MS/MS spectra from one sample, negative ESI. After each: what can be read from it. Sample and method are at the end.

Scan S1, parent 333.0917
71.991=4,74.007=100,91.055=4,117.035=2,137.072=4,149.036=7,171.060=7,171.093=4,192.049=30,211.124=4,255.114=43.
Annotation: Neutral formula C16H18N2O4S ([M-H]-); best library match Penicillin G, SMILES CC1(C)SC2C(NC(=O)Cc3ccccc3)C(=O)N2C1C(=O)O. Class: Organic acids and derivatives / Carboxylic acids and derivatives. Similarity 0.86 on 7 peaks. It comes off at 5.2 min.
Peak formulas, by exact mass: 255.114: C15H15N2O2- (loss of CH2O2S) | 211.124: C14H15N2- (loss of C2H2O4S) | 192.049: C10H10NOS- (loss of C6H7NO3) | 171.060: C7H11N2OS- (loss of C9H6O3) | 149.036: C7H5N2O2- (loss of C9H12O2S) | 117.035: C8H5O- | 91.055: C7H7- | 74.007: C2H4NS- | 71.991: C2H2NS-

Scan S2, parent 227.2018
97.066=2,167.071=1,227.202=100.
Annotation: Composition C14H27O2-; not identified further. Confidence 1.00. It comes off at 4.9 min.
Peak formulas, by exact mass: 227.202: C14H27O2- precursor | 97.066: C6H9O- (loss of C8H18O)

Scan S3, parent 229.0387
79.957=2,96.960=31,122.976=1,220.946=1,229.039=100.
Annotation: Tentative composition C6H13O7S-. Likely class: Organic sulfuric acids and derivatives. Confidence 0.53. It comes off at 4.9 min.
Peak formulas, by exact mass: 229.039: C6H13O7S- precursor | 122.976: C2H3O4S- (loss of C4H10O3) | 96.960: HO4S- (loss of C6H12O3)

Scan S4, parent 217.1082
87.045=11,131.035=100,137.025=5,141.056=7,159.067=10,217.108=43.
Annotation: C10H17O5-; most likely C10H18O5 as [M-H]-. No structure assigned. Confidence 0.97. It comes off at 4.7 min.
Peak formulas, by exact mass: 217.108: C10H17O5- precursor | 159.067: C7H11O4- (loss of C3H6O) | 141.056: C7H9O3- (loss of C3H8O2) | 137.025: C7H5O3- (loss of C3H12O2) | 131.035: C5H7O4- (loss of C5H10O) | 87.045: C4H7O2- (loss of C6H10O3)

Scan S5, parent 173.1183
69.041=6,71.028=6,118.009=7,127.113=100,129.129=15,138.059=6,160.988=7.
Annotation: Composition C9H17O3-; not identified further. Confidence 0.97. It comes off at 5.1 min.
Peak formulas, by exact mass: 129.129: C8H17O- (loss of CO2) | 127.113: C8H15O- (loss of CH2O2)

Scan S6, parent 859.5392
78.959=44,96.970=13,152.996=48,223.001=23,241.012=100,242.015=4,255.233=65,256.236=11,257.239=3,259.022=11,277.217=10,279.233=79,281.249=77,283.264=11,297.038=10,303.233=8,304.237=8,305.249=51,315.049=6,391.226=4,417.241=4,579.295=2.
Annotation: C45H80O13P-; most likely C45H81O13P as [M-H]-. No structure assigned. Likely class: Glycerophospholipids. Confidence 0.99. It comes off at 5.3 min.
Peak formulas, by exact mass: 315.049: C9H16O10P- | 305.249: C20H33O2- | 303.233: C20H31O2- | 297.038: C9H14O9P- | 283.264: C18H35O2- | 281.249: C18H33O2- | 279.233: C18H31O2- | 277.217: C18H29O2- | 259.022: C6H12O9P- | 255.233: C16H31O2- | 241.012: C6H10O8P- | 223.001: C6H8O7P- | 152.996: C3H6O5P- | 96.970: H2O4P- | 78.959: O3P-

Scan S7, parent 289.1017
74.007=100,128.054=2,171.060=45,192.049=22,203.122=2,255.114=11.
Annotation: C15H17N2O2S-; most likely C15H18N2O2S as [M-H]-. No structure assigned. Confidence 0.99. It comes off at 5.3 min.
Peak formulas, by exact mass: 255.114: C15H15N2O2- (loss of H2S) | 192.049: C10H10NOS- (loss of C5H7NO) | 171.060: C7H11N2OS- (loss of C8H6O) | 74.007: C2H4NS-
Possible structures for C15H18N2O2S [M-H]- (probability): CC1(C)CN2C(=O)C(NC(=O)Cc3ccccc3)C2S1 (in silico), p=20% | none of these, p=80%

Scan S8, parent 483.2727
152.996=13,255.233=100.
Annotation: [M-H]- of LPG 16:0, C22H45O9P (rule-based lipid annotation). It comes off at 5.3 min.
Peak formulas, by exact mass: 255.233: C16H31O2- | 152.996: C3H6O5P-

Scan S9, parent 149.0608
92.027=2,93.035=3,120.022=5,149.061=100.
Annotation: C9H9O2-; most likely C9H10O2 as [M-H]-. No structure assigned. Confidence 0.90. It comes off at 4.6 min.
Peak formulas, by exact mass: 149.061: C9H9O2- precursor | 120.022: C7H4O2-• | 93.035: C6H5O- (loss of C3H4O) | 92.027: C6H4O-•
Possible structures for C9H10O2 [M-H]- (probability): 4'-Hydroxypropiophenone, CCC(=O)c1ccc(O)cc1, p=21% | 2-[(Z)-1-hydroxyprop-1-enyl]phenol, CC=C(O)c1ccccc1O, p=14% | none of these, p=65%

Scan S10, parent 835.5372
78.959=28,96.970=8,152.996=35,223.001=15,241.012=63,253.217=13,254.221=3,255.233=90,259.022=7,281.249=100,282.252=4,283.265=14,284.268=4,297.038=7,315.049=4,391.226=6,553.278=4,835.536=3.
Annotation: Level 3: PI 16:0_18:1 | C43H81O13P | [M-H]-. Chain lengths come from the fragments; sn-positions and double-bond positions are open. It comes off at 5.3 min.
Peak formulas, by exact mass: 835.536: C43H80O13P- precursor | 391.226: C19H36O6P- | 297.038: C9H14O9P- | 283.265: C18H35O2- | 281.249: C18H33O2- | 259.022: C6H12O9P- | 255.233: C16H31O2- | 253.217: C16H29O2- | 241.012: C6H10O8P- | 223.001: C6H8O7P- | 152.996: C3H6O5P- | 96.970: H2O4P- | 78.959: O3P-

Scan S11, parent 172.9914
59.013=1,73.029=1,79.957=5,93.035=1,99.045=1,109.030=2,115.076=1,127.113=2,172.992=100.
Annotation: C6H5O4S-; most likely C6H6O4S as [M-H]-. No structure assigned. Likely class: Benzene and substituted derivatives. Confidence 1.00. It comes off at 5.2 min.
Peak formulas, by exact mass: 172.992: C6H5O4S- precursor | 109.030: C6H5O2- (loss of O2S) | 93.035: C6H5O- (loss of SO3) | 73.029: C3H5O2- (loss of C3O2S) | 59.013: C2H3O2- (loss of C4H2O2S)
Possible structures for C6H6O4S [M-H]- (probability): Phenolsulfonic acid, O=S(=O)(O)c1ccc(O)cc1, p=26% | O-phenolsulfonic acid, O=S(=O)(O)c1ccccc1O, p=23% | m-Phenolsulfonic acid, O=S(=O)(O)c1cccc(O)c1, p=10% | none of these, p=41%

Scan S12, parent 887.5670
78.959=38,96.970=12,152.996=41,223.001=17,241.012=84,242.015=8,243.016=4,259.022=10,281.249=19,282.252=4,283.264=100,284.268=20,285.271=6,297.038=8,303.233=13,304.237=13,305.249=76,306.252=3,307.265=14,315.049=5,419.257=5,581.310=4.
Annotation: PI 18:0_20:3, C47H85O13P, [M-H]-; phosphatidylinositol by its class-specific fragments. Double-bond positions are not determined. It comes off at 5.3 min.
Peak formulas, by exact mass: 419.257: C21H40O6P- | 315.049: C9H16O10P- | 307.265: C20H35O2- | 305.249: C20H33O2- | 303.233: C20H31O2- | 297.038: C9H14O9P- | 283.264: C18H35O2- | 281.249: C18H33O2- | 259.022: C6H12O9P- | 241.012: C6H10O8P- | 223.001: C6H8O7P- | 152.996: C3H6O5P- | 96.970: H2O4P- | 78.959: O3P-

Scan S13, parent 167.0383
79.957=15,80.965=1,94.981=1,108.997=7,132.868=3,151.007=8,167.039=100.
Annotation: C5H11O4S-; most likely C5H12O4S as [M-H]-. No structure assigned. Confidence 0.96. It comes off at 4.6 min.
Peak formulas, by exact mass: 167.039: C5H11O4S- precursor | 151.007: C4H7O4S- (loss of CH4) | 108.997: C2H5O3S- (loss of C3H6O) | 94.981: CH3O3S- (loss of C4H8O) | 80.965: HO3S- (loss of C5H10O)
Possible structures for C5H12O4S [M-H]- (probability): 3-hydroxy-3-methylbutane-1-sulfonic acid, CC(C)(O)CCS(=O)(=O)O, p=12% | 3-hydroxy-3-methylbutane-2-sulfonic acid, CC(C(C)(C)O)S(=O)(=O)O, p=11% | 3-hydroxypentane-2-sulfonic acid, CCC(O)C(C)S(=O)(=O)O, p=4% | none of these, p=73%

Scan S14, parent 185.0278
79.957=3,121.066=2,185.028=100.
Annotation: C8H9O3S-; most likely C8H10O3S as [M-H]-. No structure assigned. Likely class: Benzene and substituted derivatives. Confidence 0.91. It comes off at 4.5 min.
Peak formulas, by exact mass: 185.028: C8H9O3S- precursor | 121.066: C8H9O- (loss of O2S)
Possible structures for C8H10O3S [M-H]- (probability): 2-ethylbenzenesulfonic acid, CCc1ccccc1S(=O)(=O)O, p=38% | 4-ethylphenylsulfonic acid, CCc1ccc(S(=O)(=O)O)cc1, p=13% | none of these, p=49%

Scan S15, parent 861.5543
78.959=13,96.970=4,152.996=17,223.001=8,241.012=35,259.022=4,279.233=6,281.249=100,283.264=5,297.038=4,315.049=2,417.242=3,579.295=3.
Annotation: phosphatidylinositol; PI 18:1_18:1; C45H83O13P; [M-H]-. It comes off at 5.3 min.
Peak formulas, by exact mass: 297.038: C9H14O9P- | 283.264: C18H35O2- | 281.249: C18H33O2- | 279.233: C18H31O2- | 241.012: C6H10O8P- | 223.001: C6H8O7P- | 152.996: C3H6O5P- | 96.970: H2O4P- | 78.959: O3P-

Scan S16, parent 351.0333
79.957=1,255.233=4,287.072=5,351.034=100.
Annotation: C19H11O5S-; most likely C19H12O5S as [M-H]-. No structure assigned. Confidence 0.96. It comes off at 5.0 min.
Peak formulas, by exact mass: 351.034: C19H11O5S- precursor | 287.072: C19H11O3- (loss of O2S)
Possible structures for C19H12O5S [M-H]- (probability): 2-(3-oxoxanthen-9-yl)benzenesulfonic acid, O=c1ccc2c(-c3ccccc3S(=O)(=O)O)c3ccccc3oc-2c1, p=26% | O=S1(=O)OC2(c3ccccc3Oc3cc(O)ccc32)c2ccccc21 (in silico), p=4% | 2-(dibenzofuran-2-carbonyl)benzenesulfonic acid, O=C(c1ccc2oc3ccccc3c2c1)c1ccccc1S(=O)(=O)O, p=4% | none of these, p=66%

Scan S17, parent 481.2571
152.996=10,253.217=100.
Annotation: [M-H]- of LPG 16:1, C22H43O9P (rule-based lipid annotation). The chain is known only by its carbons and double bonds. It comes off at 5.3 min.
Peak formulas, by exact mass: 253.217: C16H29O2- | 152.996: C3H6O5P-

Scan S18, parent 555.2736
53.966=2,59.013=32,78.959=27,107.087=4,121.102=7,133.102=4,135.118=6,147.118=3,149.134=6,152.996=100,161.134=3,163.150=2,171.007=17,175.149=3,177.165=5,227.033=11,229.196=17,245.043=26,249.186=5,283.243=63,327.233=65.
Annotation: [M-H]- of LPG 22:6, C28H45O9P (rule-based lipid annotation). It comes off at 5.3 min.
Peak formulas, by exact mass: 327.233: C22H31O2- | 283.243: C21H31- | 249.186: C16H25O2- | 245.043: C6H14O8P- | 229.196: C17H25- | 227.033: C6H12O7P- | 177.165: C13H21- | 171.007: C3H8O6P- | 152.996: C3H6O5P- | 149.134: C11H17- | 135.118: C10H15- | 121.102: C9H13- | 107.087: C8H11- | 78.959: O3P- | 59.013: C2H3O2-

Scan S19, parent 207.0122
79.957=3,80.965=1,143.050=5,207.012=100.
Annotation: C10H7O3S-; most likely C10H8O3S as [M-H]-. No structure assigned. Confidence 1.00. It comes off at 4.5 min.
Peak formulas, by exact mass: 207.012: C10H7O3S- precursor | 143.050: C10H7O- (loss of O2S) | 80.965: HO3S- (loss of C10H6)
Possible structures for C10H8O3S [M-H]- (probability): 2-Naphthalenesulfonic acid, O=S(=O)(O)c1ccc2ccccc2c1, p=30% | 1-naphthalenesulfonate, O=S(=O)(O)c1cccc2ccccc12, p=20% | none of these, p=50%

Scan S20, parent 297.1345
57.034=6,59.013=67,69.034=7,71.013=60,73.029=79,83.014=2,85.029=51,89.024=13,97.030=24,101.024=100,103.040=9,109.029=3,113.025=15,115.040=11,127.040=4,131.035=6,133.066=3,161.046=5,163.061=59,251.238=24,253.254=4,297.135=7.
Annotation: C15H21O6-; most likely C15H22O6 as [M-H]-. No structure assigned. Confidence 0.99. It comes off at 5.3 min.
Peak formulas, by exact mass: 297.135: C15H21O6- precursor | 163.061: C6H11O5- (loss of C9H10O) | 161.046: C6H9O5- (loss of C9H12O) | 131.035: C5H7O4- (loss of C10H14O2) | 115.040: C5H7O3- (loss of C10H14O3) | 113.025: C5H5O3- (loss of C10H16O3) | 103.040: C4H7O3- (loss of C11H14O3) | 101.024: C4H5O3- (loss of C11H16O3) | 97.030: C5H5O2- | 89.024: C3H5O3- | 85.029: C4H5O2- | 73.029: C3H5O2- | 71.013: C3H3O2- | 69.034: C4H5O- | 59.013: C2H3O2- | 57.034: C3H5O-

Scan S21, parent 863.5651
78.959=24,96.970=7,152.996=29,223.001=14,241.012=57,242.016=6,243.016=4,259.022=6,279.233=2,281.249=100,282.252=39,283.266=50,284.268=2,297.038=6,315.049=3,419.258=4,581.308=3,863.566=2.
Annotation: PI 18:0_18:1, C45H85O13P, [M-H]-; phosphatidylinositol by its class-specific fragments. It comes off at 5.3 min.
Peak formulas, by exact mass: 863.566: C45H84O13P- precursor | 297.038: C9H14O9P- | 283.266: C18H35O2- | 281.249: C18H33O2- | 259.022: C6H12O9P- | 241.012: C6H10O8P- | 223.001: C6H8O7P- | 152.996: C3H6O5P- | 96.970: H2O4P- | 78.959: O3P-

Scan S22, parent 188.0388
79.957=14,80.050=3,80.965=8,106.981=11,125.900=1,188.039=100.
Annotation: Composition C7H10NO3S-; not identified further. Confidence 1.00. It comes off at 4.6 min.
Peak formulas, by exact mass: 188.039: C7H10NO3S- precursor | 106.981: C2H3O3S- (loss of C5H7N) | 80.965: HO3S- (loss of C7H9N) | 80.050: C5H6N- (loss of C2H4O3S)

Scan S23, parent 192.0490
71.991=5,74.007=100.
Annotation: C10H10NOS-; most likely C10H11NOS as [M-H]-. No structure assigned. Likely class: Benzene and substituted derivatives. Confidence 0.97. It comes off at 5.2 min.
Peak formulas, by exact mass: 74.007: C2H4NS- (loss of C8H6O) | 71.991: C2H2NS- (loss of C8H8O)
Possible structures for C10H11NOS [M-H]- (probability): N-ethanethioyl-2-phenylacetamide, CC(=S)NC(=O)Cc1ccccc1, p=20% | O=C(Cc1ccccc1)NC=CS (in silico), p=10% | none of these, p=70%

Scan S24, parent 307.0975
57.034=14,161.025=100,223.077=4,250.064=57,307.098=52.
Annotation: C19H15O4-; most likely C19H16O4 as [M-H]-. No structure assigned. Likely class: Coumarins and derivatives. Confidence 1.00. It comes off at 4.7 min.
Peak formulas, by exact mass: 307.098: C19H15O4- precursor | 250.064: C16H10O3-• | 161.025: C9H5O3- (loss of C10H10O) | 57.034: C3H5O-

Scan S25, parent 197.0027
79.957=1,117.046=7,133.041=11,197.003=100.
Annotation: C7H5N2O3S-; most likely C7H6N2O3S as [M-H]-. No structure assigned. Confidence 1.00. It comes off at 4.9 min.
Peak formulas, by exact mass: 197.003: C7H5N2O3S- precursor | 133.041: C7H5N2O- (loss of O2S) | 117.046: C7H5N2- (loss of SO3)
Possible structures for C7H6N2O3S [M-H]- (probability): 1H-benzimidazole-2-sulfonic acid, O=S(=O)(O)c1nc2ccccc2[nH]1, p=7% | 3H-benzimidazole-5-sulfonic acid, O=S(=O)(O)c1ccc2nc[nH]c2c1, p=7% | none of these, p=86%

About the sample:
Organism or sample type: Mus musculus
Instrument: Thermo Exactive Plus Orbitrap
Study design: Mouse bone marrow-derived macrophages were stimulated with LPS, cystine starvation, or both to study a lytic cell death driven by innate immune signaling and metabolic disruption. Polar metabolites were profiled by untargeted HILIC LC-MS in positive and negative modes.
Method: HILIC, negative mode
Genotype: wild type
Time: 9 h
Treatment: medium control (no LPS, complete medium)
Material: bone marrow-derived macrophages
Project: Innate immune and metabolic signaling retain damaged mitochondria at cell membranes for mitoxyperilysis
